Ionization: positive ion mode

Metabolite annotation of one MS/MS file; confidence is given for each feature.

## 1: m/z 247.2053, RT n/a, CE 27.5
**very strong (above 50% of base peak)** 247.2055 [C17H27O+ precursor]
**strong (15-50%)** 55.0550 [C4H7+ (C13H20O lost)],67.0549 [C5H7+ (C12H20O lost)],69.0706 [C5H9+ (C12H18O lost)],79.0548 [C6H7+ (C11H20O lost)],81.0705 [C6H9+ (C11H18O lost)],91.0547 [C7H7+ (C10H20O lost)],93.0703 [C7H9+ (C10H18O lost)],95.0860 [C7H11+ (C10H16O lost)],105.0703 [C8H9+ (C9H18O lost)],107.0858 [C8H11+ (C9H16O lost)],119.0857 [C9H11+ (C8H16O lost)],121.1012 [C9H13+ (C8H14O lost)],131.0855 [C10H11+ (C7H16O lost)]
Identity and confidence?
Composition C17H27O+; not identified further. Estimated probability 1.00.

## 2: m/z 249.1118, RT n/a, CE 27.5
**very strong (above 50% of base peak)** 249.1119 [C14H17O4+ precursor]
**strong (15-50%)** 129.0699 [C10H9+ (C4H8O4 lost)],131.0854 [C10H11+ (C4H6O4 lost)],159.0803 [C11H11O+ (C3H6O3 lost)],187.0752 [C12H11O2+ (C2H6O2 lost)],204.0779 [C12H12O3+•]
**medium (4-15%)** 91.0546 [C7H7+ (C7H10O4 lost)],128.0620 [C10H8+•],141.0696 [C11H9+ (C3H8O4 lost)],144.0568 [C10H8O+•],157.0648 [C11H9O+ (C3H8O3 lost)],161.0961 [C11H13O+ (C3H4O3 lost)],171.0803 [C12H11O+ (C2H6O3 lost)],189.0907 [C12H13O2+ (C2H4O2 lost)]
What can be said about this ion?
Composition C14H17O4+; not identified further. Estimated probability 1.00.

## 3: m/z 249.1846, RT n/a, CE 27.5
**very strong (above 50% of base peak)** 79.0548 [C6H7+ (C10H18O2 lost)],93.0703 [C7H9+ (C9H16O2 lost)]
**strong (15-50%)** 67.0549 [C5H7+ (C11H18O2 lost)],81.0704 [C6H9+ (C10H16O2 lost)],91.0547 [C7H7+ (C9H18O2 lost)],107.0858 [C8H11+ (C8H14O2 lost)],119.0856 [C9H11+ (C7H14O2 lost)],121.1012 [C9H13+ (C7H12O2 lost)],133.1011 [C10H13+ (C6H12O2 lost)],249.1847 [C16H25O2+ precursor]
**medium (4-15%)** 95.0496 [C6H7O+ (C10H18O lost)],95.0859 [C7H11+ (C9H14O2 lost)],105.0701 [C8H9+ (C8H16O2 lost)],199.1477 [C15H19+ (CH6O2 lost)]
What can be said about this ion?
Composition C16H25O2+; not identified further. Estimated probability 1.00.

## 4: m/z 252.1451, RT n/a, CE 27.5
**very strong (above 50% of base peak)** 136.0616 [C5H6N5+ (C6H12O2 lost)]
**strong (15-50%)** 234.1347 [C11H16N5O+ (H2O lost)],252.1452 [C11H18N5O2+ precursor]
**medium (4-15%)** 91.0546 [C7H7+ (C4H11N5O2 lost)]
**weak (below 4%)** 81.0705,88.0398,98.9846,119.0352,134.0447
What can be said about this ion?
Likely formula C11H17N5O2 ([M+H]+, ion C11H18N5O2+). Likely class: Imidazopyrimidines. Estimated probability 0.87.

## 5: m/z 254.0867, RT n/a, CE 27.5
**very strong (above 50% of base peak)** 159.0288 [C6H7O5+ (C2H9NO3 lost)],219.0497 [C8H11O7+ (H2O + NH3 lost)]
**strong (15-50%)** 75.0447 [C3H7O2+ (C5H9NO6 lost)],103.0393 [C4H7O3+ (C4H9NO5 lost)]
**medium (4-15%)** 61.0290 [C2H5O2+ (C6H11NO6 lost)],71.0133 [C3H3O2+ (C5H13NO6 lost)],87.0445 [C4H7O2+ (C4H9NO6 lost)],98.9843,131.0335 [C5H7O4+ (C3H9NO4 lost)],187.0238 [C7H7O6+ (CH9NO2 lost)]
**weak (below 4%)** 55.0184,89.0237,210.1487
Which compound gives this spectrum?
Likely formula C8H12O8 ([M+NH4]+, ion C8H16NO8+). Estimated probability 0.98.
Possible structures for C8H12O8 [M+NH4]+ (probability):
  COC(=O)C(O)C(O)(C(=O)OC)C(=O)OC (in silico) (0.13)
  COC(=O)C(O)C(O)(CC(=O)O)C(=O)OC (0.09)
  something else (0.78)

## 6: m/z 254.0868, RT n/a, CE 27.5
**very strong (above 50% of base peak)** 159.0288 [C6H7O5+ (C2H9NO3 lost)],219.0498 [C8H11O7+ (H2O + NH3 lost)]
**strong (15-50%)** 75.0447 [C3H7O2+ (C5H9NO6 lost)],103.0392 [C4H7O3+ (C4H9NO5 lost)]
**medium (4-15%)** 61.0291 [C2H5O2+ (C6H11NO6 lost)],71.0135 [C3H3O2+ (C5H13NO6 lost)],87.0447 [C4H7O2+ (C4H9NO6 lost)],98.9846,131.0335 [C5H7O4+ (C3H9NO4 lost)]
**weak (below 4%)** 89.0238,187.0240
Best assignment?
Likely formula C8H12O8 ([M+NH4]+, ion C8H16NO8+). Estimated probability 0.99.
Possible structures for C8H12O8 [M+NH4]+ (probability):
  COC(=O)C(O)C(O)(C(=O)OC)C(=O)OC (in silico) (0.13)
  COC(=O)C(O)C(O)(CC(=O)O)C(=O)OC (0.09)
  something else (0.78)

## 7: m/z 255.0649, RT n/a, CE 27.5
**very strong (above 50% of base peak)** 255.0648 [C15H11O4+ precursor]
**medium (4-15%)** 153.0180 [C7H5O4+ (C8H6 lost)]
**weak (below 4%)** 67.0186 [C4H3O+ (C11H8O3 lost)],67.0550,68.9978 [C3HO2+ (C12H10O2 lost)],79.0548,93.0703,98.9845,103.0546 [C8H7+ (C7H4O4 lost)],107.0859,129.0335 [C9H5O+ (C6H6O3 lost)],143.0855,147.0437 [C9H7O2+ (C6H4O2 lost)],171.0287
Best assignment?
[M+H]+ of C15H10O4. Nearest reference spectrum Chrysin, O=c1cc(-c2ccccc2)oc2cc(O)cc(O)c12; the fit is partial, so an isomer is as likely. Compound class: Flavonoids.

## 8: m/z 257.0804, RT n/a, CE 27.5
**very strong (above 50% of base peak)** 137.0231 [C7H5O3+ (C8H8O lost)],183.0803 [C13H11O+ (C2H2O3 lost)],211.0751 [C14H11O2+ (CH2O2 lost)]
**strong (15-50%)** 165.0698 [C13H9+ (C2H4O4 lost)]
**medium (4-15%)** 81.0340,91.0547 [C7H7+ (C8H6O4 lost)],103.0544 [C8H7+ (C7H6O4 lost)],153.0697 [C12H9+ (C3H4O4 lost)],155.0854 [C12H11+ (C3H2O4 lost)],239.0701 [C15H11O3+ (H2O lost)],257.0803 [C15H13O4+ precursor]
**weak (below 4%)** 141.0699 [C11H9+ (C4H4O4 lost)],181.0643 [C13H9O+ (C2H4O3 lost)],193.0768
What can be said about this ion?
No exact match. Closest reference: Pinobanksin, O=C1c2c(O)cc(O)cc2OC(c2ccccc2)C1O ([M+H]+ 273.0757), shifted by -15.9949 (-O). Likely C15H12O4, observed as [M+H]+. The link is tentative.

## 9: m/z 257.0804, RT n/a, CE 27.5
**very strong (above 50% of base peak)** 153.0180 [C7H5O4+ (C8H8 lost)],257.0805 [C15H13O4+ precursor]
**strong (15-50%)** 103.0545 [C8H7+ (C7H6O4 lost)],131.0491 [C9H7O+ (C6H6O3 lost)]
**medium (4-15%)** 91.0547 [C7H7+ benzyl/tropylium],145.1008
**weak (below 4%)** 67.0550,79.0549 [C6H7+ (piece *c1ccccc1)],88.0761,131.0855,159.1169,171.0288,173.0597 [C11H9O2+ (C4H4O2 lost)],185.1321
Best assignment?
Putatively Pinocembrin (C15H12O4, [M+H]+): O=C1CC(c2ccccc2)Oc2cc(O)cc(O)c21 Regioisomers cannot be ruled out by MS2.

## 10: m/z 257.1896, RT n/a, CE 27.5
**very strong (above 50% of base peak)** 145.1010 [C11H13+ (C7H12O lost)],257.1900 [C18H25O+ precursor]
**strong (15-50%)** 67.0549 [C5H7+ (C13H18O lost)],91.0546 [C7H7+ (C11H18O lost)],105.0701 [C8H9+ (C10H16O lost)],117.0700 [C9H9+ (C9H16O lost)],131.0855 [C10H11+ (C8H14O lost)],143.0854 [C11H11+ (C7H14O lost)],159.1168 [C12H15+ (C6H10O lost)],171.1168 [C13H15+ (C5H10O lost)],239.1792 [C18H23+ (H2O lost)]
**medium (4-15%)** 55.0550 [C4H7+],95.0859 [C7H11+ (C11H14O lost)],183.1165 [C14H15+ (C4H10O lost)]
Annotation?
Composition C18H25O+; not identified further. Estimated probability 1.00.

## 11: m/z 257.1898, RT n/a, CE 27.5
**very strong (above 50% of base peak)** 145.1010 [C11H13+ (C7H12O lost)],185.1322 [C14H17+ (C4H8O lost)],257.1897 [C18H25O+ precursor]
**strong (15-50%)** 67.0550 [C5H7+ (C13H18O lost)],91.0546 [C7H7+ (C11H18O lost)],105.0701 [C8H9+ (C10H16O lost)],117.0700 [C9H9+ (C9H16O lost)],129.0697 [C10H9+ (C8H16O lost)],131.0854 [C10H11+ (C8H14O lost)],143.0854 [C11H11+ (C7H14O lost)],157.1010 [C12H13+ (C6H12O lost)],159.1167 [C12H15+ (C6H10O lost)],173.1324 [C13H17+ (C5H8O lost)],239.1792 [C18H23+ (H2O lost)]
Annotation?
Composition C18H25O+; not identified further. Estimated probability 1.00.

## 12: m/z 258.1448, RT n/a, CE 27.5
**very strong (above 50% of base peak)** 84.0813 [C5H10N+ (C6H10N2O4 lost)],129.1022 [C6H13N2O+ (C5H7NO3 lost)]
**strong (15-50%)** 84.0450 [C4H6NO+ (C7H14N2O3 lost)]
**medium (4-15%)** 56.9656,61.0292 [C2H5O2+ (C9H15N3O2 lost)],98.9757,116.9861,119.0190,130.0501 [C5H8NO3+ (C6H12N2O lost)]
**weak (below 4%)** 146.0264,148.0202,177.0070,240.1344,258.1465 [C11H20N3O4+ precursor]
What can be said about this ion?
Composition C11H20N3O4+; not identified further. Estimated probability 1.00.
Possible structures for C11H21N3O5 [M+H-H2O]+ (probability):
  gamma-Glutamyllysine, NCCCCC(NC(=O)CCC(N)C(=O)O)C(=O)O (0.13)
  something else (0.87)

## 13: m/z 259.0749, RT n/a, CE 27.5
**very strong (above 50% of base peak)** 100.0219 [C4H6NS+ (C6H9NO4 lost)],146.0270 [C5H8NO2S+ (C5H7NO2 lost)]
**strong (15-50%)** 56.9656,84.0814 [C5H10N+ (C5H5NO4S lost)],121.0650 [C8H9O+ (C2H6N2O3S lost)],177.0069,213.0693 [C9H13N2O2S+ (CH2O2 lost)],259.0757 [C10H15N2O4S+ precursor]
**medium (4-15%)** 85.0291 [C4H5O2+ (C6H10N2O2S lost)],97.0289 [C5H5O2+ (C5H10N2O2S lost)],98.9758,116.9861,137.0596 [C8H9O2+ (C2H6N2O2S lost)],151.0752 [C9H11O2+ (CH4N2O2S lost)]
What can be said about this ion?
Composition C10H15N2O4S+; not identified further. Likely class: Carboxylic acids and derivatives. Estimated probability 0.99.

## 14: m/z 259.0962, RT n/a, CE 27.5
**very strong (above 50% of base peak)** 161.0596 [C10H9O2+ (C5H6O2 lost)],189.0909 [C12H13O2+ (C3H2O2 lost)],259.0961 [C15H15O4+ precursor]
**strong (15-50%)** 109.0286 [C6H5O2+ (C9H10O2 lost)],160.0518 [C10H8O2+•],213.0907 [C14H13O2+ (CH2O2 lost)],215.0700 [C13H11O3+ (C2H4O lost)],217.0857 [C13H13O3+ (C2H2O lost)]
**medium (4-15%)** 91.0546 [C7H7+ (C8H8O4 lost)],115.0545 [C9H7+ (C6H8O4 lost)],121.0650 [C8H9O+ (C7H6O3 lost)],169.0648 [C12H9O+ (C3H6O3 lost)],175.0388 [C10H7O3+ (C5H8O lost)],195.0805 [C14H11O+ (CH2O2 + H2O lost)]
What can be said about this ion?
Composition C15H15O4+; not identified further. Estimated probability 0.99.

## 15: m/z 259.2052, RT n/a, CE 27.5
**very strong (above 50% of base peak)** 119.0856 [C9H11+ (C9H16O lost)],175.1480 [C13H19+ (C5H8O lost)],259.2054 [C18H27O+ precursor]
**strong (15-50%)** 69.0706 [C5H9+ (C13H18O lost)],71.0498 [C4H7O+ (C14H20 lost)],85.0652 [C5H9O+ (C13H18 lost)],105.0701 [C8H9+ (C10H18O lost)],107.0859 [C8H11+ (C10H16O lost)],123.1167 [C9H15+ (C9H12O lost)],133.1012 [C10H13+ (C8H14O lost)],145.1010 [C11H13+ (C7H14O lost)],159.1167 [C12H15+ (C6H12O lost)],161.1324 [C12H17+ (C6H10O lost)],201.1635 [C15H21+ (C3H6O lost)]
Identity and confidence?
Composition C18H27O+; not identified further. Likely class: Prenol lipids. Estimated probability 1.00.

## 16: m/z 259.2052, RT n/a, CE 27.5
**very strong (above 50% of base peak)** 105.0701 [C8H9+ (C10H18O lost)],259.2053 [C18H27O+ precursor]
**strong (15-50%)** 67.0550 [C5H7+ (C13H20O lost)],79.0548 [C6H7+ (C12H20O lost)],81.0704 [C6H9+ (C12H18O lost)],91.0546 [C7H7+ (C11H20O lost)],93.0703 [C7H9+ (C11H18O lost)],119.0856 [C9H11+ (C9H16O lost)],131.0855 [C10H11+ (C8H16O lost)],133.1010 [C10H13+ (C8H14O lost)],145.1010 [C11H13+ (C7H14O lost)],147.1167 [C11H15+ (C7H12O lost)],161.1323 [C12H17+ (C6H10O lost)],241.1948 [C18H25+ (H2O lost)]
What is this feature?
Composition C18H27O+; not identified further. Estimated probability 1.00.

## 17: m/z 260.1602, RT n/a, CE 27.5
**very strong (above 50% of base peak)** 83.0609 [C4H7N2+ (C7H15NO4 lost)],84.0449 [C4H6NO+ (C7H16N2O3 lost)],84.0813 [C5H10N+ (C6H12N2O4 lost)],86.0969 [C5H12N+ (C6H10N2O4 lost)],242.1497 [C11H20N3O3+ (H2O lost)]
**strong (15-50%)** 56.9656,132.1018 [C6H14NO2+ (C5H8N2O2 lost)],197.1283 [C10H17N2O2+ (CH5NO2 lost)],243.1337 [C11H19N2O4+ (NH3 lost)]
**medium (4-15%)** 56.0503 [C3H6N+],98.9756,129.1022 [C6H13N2O+ (C5H9NO3 lost)],133.0647 [C9H9O+ (C2H13N3O3 lost)],157.1332 [C8H17N2O+ (C3H5NO3 lost)]
Which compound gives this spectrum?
Likely formula C11H21N3O4 ([M+H]+, ion C11H22N3O4+). Likely class: Carboxylic acids and derivatives. Estimated probability 0.96.
Possible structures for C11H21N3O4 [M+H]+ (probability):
  Gln-Ile, CCC(C)C(NC(=O)C(N)CCC(N)=O)C(=O)O (0.15)
  Gln-Leu, CC(C)CC(NC(=O)C(N)CCC(N)=O)C(=O)O (0.04)
  something else (0.81)

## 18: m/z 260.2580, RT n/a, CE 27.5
**very strong (above 50% of base peak)** 260.2581 [C15H34NO2+ precursor]
**strong (15-50%)** 88.0762
**medium (4-15%)** 57.0706 [C4H9+],70.0658,102.0916,106.0865,242.2475 [C15H32NO+ (H2O lost)]
**weak (below 4%)** 71.0862 [C5H11+ (C10H23NO2 lost)],144.0565,157.0647,172.0515,187.0748,215.0699,243.0646
Which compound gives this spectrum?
Composition C15H34NO2+; not identified further. Likely class: Fatty Acyls. Estimated probability 1.00.

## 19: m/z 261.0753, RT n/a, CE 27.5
**very strong (above 50% of base peak)** 159.0803 [C11H11O+ (C3H2O4 lost)],187.0752 [C12H11O2+ (C2H2O3 lost)],215.0700 [C13H11O3+ (CH2O2 lost)],261.0752 [C14H13O5+ precursor]
**strong (15-50%)** 121.0285 [C7H5O2+ (C7H8O3 lost)],131.0855 [C10H11+ (C4H2O5 lost)],141.0697 [C11H9+ (C3H4O5 lost)],144.0568 [C10H8O+•],157.0647 [C11H9O+ (C3H4O4 lost)],169.0644 [C12H9O+ (C2H4O4 lost)],197.0595 [C13H9O2+ (CH2O2 + H2O lost)]
**medium (4-15%)** 65.0393 [C5H5+ (C9H8O5 lost)],171.0803 [C12H11O+ (C2H2O4 lost)],243.0652 [C14H11O4+ (H2O lost)]
Best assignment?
Composition C14H13O5+; not identified further. Estimated probability 0.99.

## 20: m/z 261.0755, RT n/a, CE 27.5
**very strong (above 50% of base peak)** 159.0804 [C11H11O+ (C3H2O4 lost)],215.0701 [C13H11O3+ (CH2O2 lost)],261.0755 [C14H13O5+ precursor]
**strong (15-50%)** 131.0855 [C10H11+ (C4H2O5 lost)],141.0697 [C11H9+ (C3H4O5 lost)],144.0568 [C10H8O+•],157.0648 [C11H9O+ (C3H4O4 lost)],169.0644 [C12H9O+ (C2H4O4 lost)],187.0752 [C12H11O2+ (C2H2O3 lost)],197.0596 [C13H9O2+ (CH2O2 + H2O lost)]
**medium (4-15%)** 121.0284 [C7H5O2+ (C7H8O3 lost)],171.0803 [C12H11O+ (C2H2O4 lost)],185.0593 [C12H9O2+ (C2H4O3 lost)],243.0650 [C14H11O4+ (H2O lost)]
Identity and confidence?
Composition C14H13O5+; not identified further. Estimated probability 0.99.

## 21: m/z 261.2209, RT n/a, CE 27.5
**very strong (above 50% of base peak)** 67.0549 [C5H7+ (C13H22O lost)],79.0548 [C6H7+ (C12H22O lost)],81.0704 [C6H9+ (C12H20O lost)],93.0703 [C7H9+ (C11H20O lost)],107.0857 [C8H11+ (C10H18O lost)],261.2209 [C18H29O+ precursor]
**strong (15-50%)** 91.0546 [C7H7+ (C11H22O lost)],95.0859 [C7H11+ (C11H18O lost)],105.0702 [C8H9+ (C10H20O lost)],119.0857 [C9H11+ (C9H18O lost)],121.1012 [C9H13+ (C9H16O lost)],131.0855 [C10H11+ (C8H18O lost)],135.1166 [C10H15+ (C8H14O lost)],243.2106 [C18H27+ (H2O lost)]
Annotation?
Composition C18H29O+; not identified further. Estimated probability 1.00.

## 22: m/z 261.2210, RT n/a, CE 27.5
**very strong (above 50% of base peak)** 67.0549 [C5H7+ (C13H22O lost)],79.0548 [C6H7+ (C12H22O lost)],81.0704 [C6H9+ (C12H20O lost)],93.0703 [C7H9+ (C11H20O lost)],107.0857 [C8H11+ (C10H18O lost)],261.2209 [C18H29O+ precursor]
**strong (15-50%)** 91.0546 [C7H7+ (C11H22O lost)],95.0859 [C7H11+ (C11H18O lost)],105.0701 [C8H9+ (C10H20O lost)],121.1012 [C9H13+ (C9H16O lost)],135.1166 [C10H15+ (C8H14O lost)],149.1323 [C11H17+ (C7H12O lost)],163.1479 [C12H19+ (C6H10O lost)],243.2104 [C18H27+ (H2O lost)]
Identity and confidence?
Composition C18H29O+; not identified further. Estimated probability 1.00.

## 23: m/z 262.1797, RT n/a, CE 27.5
**very strong (above 50% of base peak)** 176.1433 [C12H18N+ (C4H6O2 lost)],262.1801 [C16H24NO2+ precursor]
**strong (15-50%)** 87.0446 [C4H7O2+ (C12H17N lost)]
**medium (4-15%)** 70.0658 [C4H8N+ (C12H16O2 lost)],88.0762 [C4H10NO+ (C12H14O lost)],118.0653 [C8H8N+ (C8H16O2 lost)],132.0810 [C9H10N+ (C7H14O2 lost)],132.1019 [C6H14NO2+ (C10H10 lost)],150.1124
**weak (below 4%)** 57.0707 [C4H9+],114.0918,133.0884,146.0962,218.2109
Best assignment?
Composition C16H24NO2+; not identified further. Estimated probability 0.99.

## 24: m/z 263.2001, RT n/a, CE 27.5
**very strong (above 50% of base peak)** 79.0548 [C6H7+ (C11H20O2 lost)],93.0703 [C7H9+ (C10H18O2 lost)],107.0858 [C8H11+ (C9H16O2 lost)],121.1013 [C9H13+ (C8H14O2 lost)],263.2005 [C17H27O2+ precursor]
**strong (15-50%)** 55.0550 [C4H7+],67.0549 [C5H7+ (C12H20O2 lost)],81.0704 [C6H9+ (C11H18O2 lost)],91.0546 [C7H7+ (C10H20O2 lost)],95.0859 [C7H11+ (C10H16O2 lost)],105.0701 [C8H9+ (C9H18O2 lost)],135.1168 [C10H15+ (C7H12O2 lost)]
**medium (4-15%)** 119.0854 [C9H11+ (C8H16O2 lost)],133.1010 [C10H13+ (C7H14O2 lost)]
What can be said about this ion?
Composition C17H27O2+; not identified further. Likely class: Fatty Acyls. Estimated probability 1.00.

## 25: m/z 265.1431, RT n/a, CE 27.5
**very strong (above 50% of base peak)** 91.0546 [C7H7+ (C8H14O4 lost)],93.0703 [C7H9+ (C8H12O4 lost)],95.0496 [C6H7O+ (C9H14O3 lost)],105.0701 [C8H9+ (C7H12O4 lost)],119.0856 [C9H11+ (C6H10O4 lost)],121.0649 [C8H9O+ (C7H12O3 lost)],135.0803 [C9H11O+ (C6H10O3 lost)],159.0804 [C11H11O+ (C4H10O3 lost)],175.0753 [C11H11O2+ (C4H10O2 lost)],175.1115 [C12H15O+ (C3H6O3 lost)],187.1115 [C13H15O+ (C2H6O3 lost)],203.1066 [C13H15O2+ (C2H6O2 lost)],247.1327 [C15H19O3+ (H2O lost)],265.1427 [C15H21O4+ precursor]
Annotation?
Composition C15H21O4+; not identified further. Estimated probability 1.00.

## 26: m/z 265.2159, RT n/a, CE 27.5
**very strong (above 50% of base peak)** 67.0550 [C5H7+ (C12H22O2 lost)],81.0705 [C6H9+ (C11H20O2 lost)],95.0860 [C7H11+ (C10H18O2 lost)],109.1014 [C8H13+ (C9H16O2 lost)]
**strong (15-50%)** 123.1169 [C9H15+ (C8H14O2 lost)],265.2162 [C17H29O2+ precursor]
**medium (4-15%)** 55.0550 [C4H7+],69.0706 [C5H9+ (C12H20O2 lost)],79.0548 [C6H7+ (C11H22O2 lost)],93.0704 [C7H9+ (C10H20O2 lost)],107.0859 [C8H11+ (C9H18O2 lost)],121.1011 [C9H13+ (C8H16O2 lost)],135.1169 [C10H15+ (C7H14O2 lost)],137.1323 [C10H17+ (C7H12O2 lost)]
What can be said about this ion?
Composition C17H29O2+; not identified further. Likely class: Fatty Acyls. Estimated probability 1.00.

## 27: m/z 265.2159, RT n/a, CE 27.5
**very strong (above 50% of base peak)** 67.0550 [C5H7+ (C12H22O2 lost)],81.0705 [C6H9+ (C11H20O2 lost)],95.0860 [C7H11+ (C10H18O2 lost)],109.1014 [C8H13+ (C9H16O2 lost)]
**strong (15-50%)** 123.1169 [C9H15+ (C8H14O2 lost)],265.2162 [C17H29O2+ precursor]
**medium (4-15%)** 55.0550 [C4H7+],69.0706 [C5H9+ (C12H20O2 lost)],79.0548 [C6H7+ (C11H22O2 lost)],93.0704 [C7H9+ (C10H20O2 lost)],107.0859 [C8H11+ (C9H18O2 lost)],121.1011 [C9H13+ (C8H16O2 lost)],135.1169 [C10H15+ (C7H14O2 lost)],137.1323 [C10H17+ (C7H12O2 lost)]
Which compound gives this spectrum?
Composition C17H29O2+; not identified further. Likely class: Fatty Acyls. Estimated probability 1.00.

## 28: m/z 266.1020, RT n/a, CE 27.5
**very strong (above 50% of base peak)** 88.0398 [C3H6NO2+ (C10H10O3 lost)],91.0547 [C7H7+ (C6H9NO5 lost)],102.0553 [C4H8NO2+ (C9H8O3 lost)],148.0603 [C5H10NO4+ (C8H6O lost)]
**medium (4-15%)** 60.0452 [C2H6NO+],120.0810 [C8H10N+ (C5H6O5 lost)],220.0966 [C12H14NO3+ (CH2O2 lost)]
**weak (below 4%)** 70.0294,146.0595,166.0863,206.0807
Identity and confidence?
Likely formula C13H15NO5 ([M+H]+, ion C13H16NO5+). Likely class: Carboxylic acids and derivatives. Estimated probability 0.99.

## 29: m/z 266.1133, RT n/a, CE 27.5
**very strong (above 50% of base peak)** 84.0450 [C4H6NO+ (C8H10N2O3 lost)],119.0605 [C7H7N2+ (C5H9NO4 lost)],121.0761 [C7H9N2+ (C5H7NO4 lost)],165.0658 [C8H9N2O2+ (C4H7NO2 lost)]
**strong (15-50%)** 248.1028 [C12H14N3O3+ (H2O lost)],266.1131 [C12H16N3O4+ precursor]
**medium (4-15%)** 56.9655,98.9758,107.0493 [C7H7O+ (C5H9N3O3 lost)],107.0607 [C6H7N2+ (C6H9NO4 lost)],110.0600 [C6H8NO+ (C6H8N2O3 lost)],122.0713 [C6H8N3+ (C6H8O4 lost)],123.0748,204.1132 [C11H14N3O+ (CH2O3 lost)]
Identity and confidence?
Composition C12H16N3O4+; not identified further. Estimated probability 0.96.

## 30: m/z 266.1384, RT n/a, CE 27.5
**very strong (above 50% of base peak)** 168.0654 [C8H10NO3+ (C6H10O lost)]
**strong (15-50%)** 138.0548 [C7H8NO2+ (C7H12O2 lost)],150.0549 [C8H8NO2+ (C6H12O2 lost)],151.0627 [C8H9NO2+•],266.1385 [C14H20NO4+ precursor]
**medium (4-15%)** 94.0656 [C6H8N+ (C8H12O4 lost)],122.0602 [C7H8NO+ (C7H12O3 lost)],123.0678 [C7H9NO+•],169.0732,220.1329 [C13H18NO2+ (CH2O2 lost)],248.1281 [C14H18NO3+ (H2O lost)]
**weak (below 4%)** 67.0550,110.0602,152.0706
Best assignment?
Composition C14H20NO4+; not identified further. Likely class: Pyridines and derivatives. Estimated probability 1.00.

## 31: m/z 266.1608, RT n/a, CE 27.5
**very strong (above 50% of base peak)** 136.0617 [C5H6N5+ (C7H14O2 lost)]
**strong (15-50%)** 234.1347 [C11H16N5O+ (CH4O lost)],266.1608 [C12H20N5O2+ precursor]
**weak (below 4%)** 81.0704,119.0354,137.0458
What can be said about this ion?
Likely formula C12H19N5O2 ([M+H]+, ion C12H20N5O2+). Likely class: Imidazopyrimidines. Estimated probability 0.99.

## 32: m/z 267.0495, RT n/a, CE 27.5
**very strong (above 50% of base peak)** 207.0286 [C10H7O5+ (C2H4O2 lost)],235.0233 [C11H7O6+ (CH4O lost)]
**medium (4-15%)** 123.0440 [C7H7O2+ (C5H4O5 lost)],133.0280 [C8H5O2+ (C4H6O5 lost)],151.0387 [C8H7O3+ (C4H4O4 lost)],163.0388 [C9H7O3+ (C3H4O4 lost)],165.0186 [C8H5O4+ (C4H6O3 lost)],179.0336 [C9H7O4+ (C3H4O3 lost)],221.0439 [C11H9O5+ (CH2O2 lost)]
**weak (below 4%)** 177.0542,189.0199,191.0335,206.0210,223.0241
What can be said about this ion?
Likely formula C12H10O7 ([M+H]+, ion C12H11O7+). Estimated probability 0.95.

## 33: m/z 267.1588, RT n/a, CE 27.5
**very strong (above 50% of base peak)** 81.0340 [C5H5O+ (C10H18O3 lost)]
**strong (15-50%)** 57.0343 [C3H5O+],67.0549 [C5H7+],81.0704 [C6H9+ (C9H14O4 lost)],83.0860 [C6H11+ (C9H12O4 lost)],91.0547 [C7H7+ (C8H16O4 lost)],95.0496 [C6H7O+ (C9H16O3 lost)],193.1221 [C12H17O2+ (C3H6O2 lost)],267.1587 [C15H23O4+ precursor]
**medium (4-15%)** 79.0548 [C6H7+ (C9H16O4 lost)],105.0701 [C8H9+ (C7H14O4 lost)],119.0857 [C9H11+ (C6H12O4 lost)],157.1011 [C12H13+ (C3H10O4 lost)],175.1115 [C12H15O+ (C3H8O3 lost)]
Annotation?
Likely formula C15H22O4 ([M+H]+, ion C15H23O4+). Estimated probability 0.75.
Possible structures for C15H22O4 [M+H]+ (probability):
  O=C(CCCCCCCc1ccco1)OCC1CO1 (in silico) (0.14)
  something else (0.86)
